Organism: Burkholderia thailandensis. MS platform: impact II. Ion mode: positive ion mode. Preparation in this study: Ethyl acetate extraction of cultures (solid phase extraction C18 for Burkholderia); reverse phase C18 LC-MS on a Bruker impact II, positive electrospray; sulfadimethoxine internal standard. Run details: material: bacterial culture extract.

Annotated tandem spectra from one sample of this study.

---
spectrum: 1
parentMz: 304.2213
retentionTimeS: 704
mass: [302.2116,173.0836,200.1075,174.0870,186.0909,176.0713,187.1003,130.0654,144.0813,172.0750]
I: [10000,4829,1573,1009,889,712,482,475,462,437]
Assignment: No confident match or formula.

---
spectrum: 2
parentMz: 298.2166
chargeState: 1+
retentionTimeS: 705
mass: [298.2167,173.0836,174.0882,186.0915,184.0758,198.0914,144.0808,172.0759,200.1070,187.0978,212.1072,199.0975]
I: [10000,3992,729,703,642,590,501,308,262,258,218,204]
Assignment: C20H28NO+; most likely C20H27NO as [M+H]+. No structure assigned. Class: Quinolines and derivatives. Confidence 0.97.
Peak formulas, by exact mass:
- 298.2167 C20H28NO+ (precursor)
- 212.1072 C14H14NO+ (loss of C6H14)
- 200.1070 C13H14NO+ (loss of C7H14)
- 198.0914 C13H12NO+
- 186.0915 C12H12NO+
- 184.0758 C12H10NO+
- 173.0836 C11H11NO+•
- 172.0759 C11H10NO+
- 144.0808 C10H10N+
Ranked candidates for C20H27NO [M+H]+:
- 2-dec-2-enyl-3-methyl-1H-quinolin-4-one, CCCCCCCC=CCc1[nH]c2ccccc2c(=O)c1C (in silico) 0.08
- 3-ethyl-2-non-2-enyl-1H-quinolin-4-one, CCCCCCC=CCc1[nH]c2ccccc2c(=O)c1CC 0.07
- 1,3-dimethyl-2-[(E)-non-2-enyl]quinolin-4-one, CCCCCCC=CCc1c(C)c(=O)c2ccccc2n1C 0.04
- something else 0.81

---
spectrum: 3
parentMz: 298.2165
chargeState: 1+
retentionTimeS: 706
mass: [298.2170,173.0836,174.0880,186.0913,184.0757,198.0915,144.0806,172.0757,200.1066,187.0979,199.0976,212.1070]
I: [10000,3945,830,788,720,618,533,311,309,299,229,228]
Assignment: C20H28NO+; most likely C20H27NO as [M+H]+. No structure assigned. Class: Quinolines and derivatives. Confidence 0.97.
Peak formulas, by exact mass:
- 298.2170 C20H28NO+ (precursor)
- 212.1070 C14H14NO+ (loss of C6H14)
- 200.1066 C13H14NO+ (loss of C7H14)
- 198.0915 C13H12NO+
- 186.0913 C12H12NO+
- 184.0757 C12H10NO+
- 173.0836 C11H11NO+•
- 172.0757 C11H10NO+
- 144.0806 C10H10N+
Ranked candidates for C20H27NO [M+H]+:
- 2-dec-2-enyl-3-methyl-1H-quinolin-4-one, CCCCCCCC=CCc1[nH]c2ccccc2c(=O)c1C (in silico) 0.08
- 3-ethyl-2-non-2-enyl-1H-quinolin-4-one, CCCCCCC=CCc1[nH]c2ccccc2c(=O)c1CC 0.07
- 1,3-dimethyl-2-[(E)-non-2-enyl]quinolin-4-one, CCCCCCC=CCc1c(C)c(=O)c2ccccc2n1C 0.04
- something else 0.81

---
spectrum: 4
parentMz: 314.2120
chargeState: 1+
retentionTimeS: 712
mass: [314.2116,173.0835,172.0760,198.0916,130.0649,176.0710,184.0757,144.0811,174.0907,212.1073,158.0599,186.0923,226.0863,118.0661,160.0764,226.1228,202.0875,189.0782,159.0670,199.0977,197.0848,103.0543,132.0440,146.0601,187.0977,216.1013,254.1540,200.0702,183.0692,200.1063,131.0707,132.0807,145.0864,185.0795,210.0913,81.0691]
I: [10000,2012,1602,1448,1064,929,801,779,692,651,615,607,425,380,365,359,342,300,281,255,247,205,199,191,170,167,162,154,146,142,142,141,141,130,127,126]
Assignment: Best formula C20H27NO2 as [M+H]+; not identified further.
Peak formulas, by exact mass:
- 314.2116 C20H28NO2+ (precursor)
- 254.1540 C17H20NO+ (loss of C3H8O)
- 226.1228 C15H16NO+ (loss of C5H12O)
- 216.1013 C13H14NO2+ (loss of C7H14)
- 212.1073 C14H14NO+
- 202.0875 C12H12NO2+
- 200.1063 C13H14NO+
- 200.0702 C12H10NO2+
- 198.0916 C13H12NO+
- 197.0848 C13H11NO+•
- 189.0782 C11H11NO2+•
- 186.0923 C12H12NO+
- 184.0757 C12H10NO+
- 176.0710 C10H10NO2+
- 174.0907 C11H12NO+
- 173.0835 C11H11NO+•
- 172.0760 C11H10NO+
- 160.0764 C10H10NO+
- 159.0670 C10H9NO+•
- 158.0599 C10H8NO+
- 146.0601 C9H8NO+
- 144.0811 C10H10N+
- 132.0807 C9H10N+
- 132.0440 C8H6NO+
- 130.0649 C9H8N+
- 118.0661 C8H8N+
- 103.0543 C8H7+
- 81.0691 C6H9+

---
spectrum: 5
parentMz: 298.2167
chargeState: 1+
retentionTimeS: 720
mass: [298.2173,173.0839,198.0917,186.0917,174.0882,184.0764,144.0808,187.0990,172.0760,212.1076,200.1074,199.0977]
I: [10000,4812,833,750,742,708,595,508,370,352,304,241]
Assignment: C20H28NO+; most likely C20H27NO as [M+H]+. No structure assigned. Class: Quinolines and derivatives. Confidence 0.97.
Peak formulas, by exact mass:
- 298.2173 C20H28NO+ (precursor)
- 212.1076 C14H14NO+ (loss of C6H14)
- 200.1074 C13H14NO+ (loss of C7H14)
- 198.0917 C13H12NO+
- 187.0990 C12H13NO+•
- 186.0917 C12H12NO+
- 184.0764 C12H10NO+
- 173.0839 C11H11NO+•
- 172.0760 C11H10NO+
- 144.0808 C10H10N+
Ranked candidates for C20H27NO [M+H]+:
- 2-dec-2-enyl-3-methyl-1H-quinolin-4-one, CCCCCCCC=CCc1[nH]c2ccccc2c(=O)c1C (in silico) 0.08
- 3-ethyl-2-non-2-enyl-1H-quinolin-4-one, CCCCCCC=CCc1[nH]c2ccccc2c(=O)c1CC 0.07
- 1,3-dimethyl-2-[(E)-non-2-enyl]quinolin-4-one, CCCCCCC=CCc1c(C)c(=O)c2ccccc2n1C 0.04
- something else 0.81

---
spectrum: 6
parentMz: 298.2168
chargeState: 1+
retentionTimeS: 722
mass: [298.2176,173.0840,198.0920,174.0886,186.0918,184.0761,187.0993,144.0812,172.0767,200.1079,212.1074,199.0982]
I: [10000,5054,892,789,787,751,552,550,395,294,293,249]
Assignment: C20H28NO+; most likely C20H27NO as [M+H]+. No structure assigned. Class: Quinolines and derivatives. Confidence 0.97.
Peak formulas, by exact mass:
- 298.2176 C20H28NO+ (precursor)
- 212.1074 C14H14NO+ (loss of C6H14)
- 200.1079 C13H14NO+ (loss of C7H14)
- 198.0920 C13H12NO+
- 187.0993 C12H13NO+•
- 186.0918 C12H12NO+
- 184.0761 C12H10NO+
- 173.0840 C11H11NO+•
- 172.0767 C11H10NO+
- 144.0812 C10H10N+
Ranked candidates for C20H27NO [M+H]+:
- 2-dec-2-enyl-3-methyl-1H-quinolin-4-one, CCCCCCCC=CCc1[nH]c2ccccc2c(=O)c1C (in silico) 0.08
- 3-ethyl-2-non-2-enyl-1H-quinolin-4-one, CCCCCCC=CCc1[nH]c2ccccc2c(=O)c1CC 0.07
- 1,3-dimethyl-2-[(E)-non-2-enyl]quinolin-4-one, CCCCCCC=CCc1c(C)c(=O)c2ccccc2n1C 0.04
- something else 0.81

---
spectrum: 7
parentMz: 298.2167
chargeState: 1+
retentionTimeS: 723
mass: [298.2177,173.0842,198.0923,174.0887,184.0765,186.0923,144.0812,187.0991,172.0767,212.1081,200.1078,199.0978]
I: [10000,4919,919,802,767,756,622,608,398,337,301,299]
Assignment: C20H28NO+; most likely C20H27NO as [M+H]+. No structure assigned. Class: Quinolines and derivatives. Confidence 0.97.
Peak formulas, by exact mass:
- 298.2177 C20H28NO+ (precursor)
- 212.1081 C14H14NO+ (loss of C6H14)
- 200.1078 C13H14NO+ (loss of C7H14)
- 198.0923 C13H12NO+
- 187.0991 C12H13NO+•
- 186.0923 C12H12NO+
- 184.0765 C12H10NO+
- 173.0842 C11H11NO+•
- 172.0767 C11H10NO+
- 144.0812 C10H10N+
Ranked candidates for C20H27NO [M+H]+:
- 2-dec-2-enyl-3-methyl-1H-quinolin-4-one, CCCCCCCC=CCc1[nH]c2ccccc2c(=O)c1C (in silico) 0.08
- 3-ethyl-2-non-2-enyl-1H-quinolin-4-one, CCCCCCC=CCc1[nH]c2ccccc2c(=O)c1CC 0.07
- 1,3-dimethyl-2-[(E)-non-2-enyl]quinolin-4-one, CCCCCCC=CCc1c(C)c(=O)c2ccccc2n1C 0.04
- something else 0.81

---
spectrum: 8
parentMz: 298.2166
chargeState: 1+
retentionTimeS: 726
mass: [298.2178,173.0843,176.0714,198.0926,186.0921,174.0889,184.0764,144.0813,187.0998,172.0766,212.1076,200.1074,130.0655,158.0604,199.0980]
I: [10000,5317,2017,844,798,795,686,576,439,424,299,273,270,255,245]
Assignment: C20H28NO+; most likely C20H27NO as [M+H]+. No structure assigned. Class: Quinolines and derivatives. Confidence 0.95.
Peak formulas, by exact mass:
- 298.2178 C20H28NO+ (precursor)
- 212.1076 C14H14NO+ (loss of C6H14)
- 200.1074 C13H14NO+ (loss of C7H14)
- 198.0926 C13H12NO+
- 186.0921 C12H12NO+
- 184.0764 C12H10NO+
- 173.0843 C11H11NO+•
- 172.0766 C11H10NO+
- 158.0604 C10H8NO+
- 144.0813 C10H10N+
- 130.0655 C9H8N+
Ranked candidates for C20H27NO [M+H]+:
- 2-dec-2-enyl-3-methyl-1H-quinolin-4-one, CCCCCCCC=CCc1[nH]c2ccccc2c(=O)c1C (in silico) 0.08
- 3-ethyl-2-non-2-enyl-1H-quinolin-4-one, CCCCCCC=CCc1[nH]c2ccccc2c(=O)c1CC 0.07
- 1,3-dimethyl-2-[(E)-non-2-enyl]quinolin-4-one, CCCCCCC=CCc1c(C)c(=O)c2ccccc2n1C 0.04
- something else 0.81
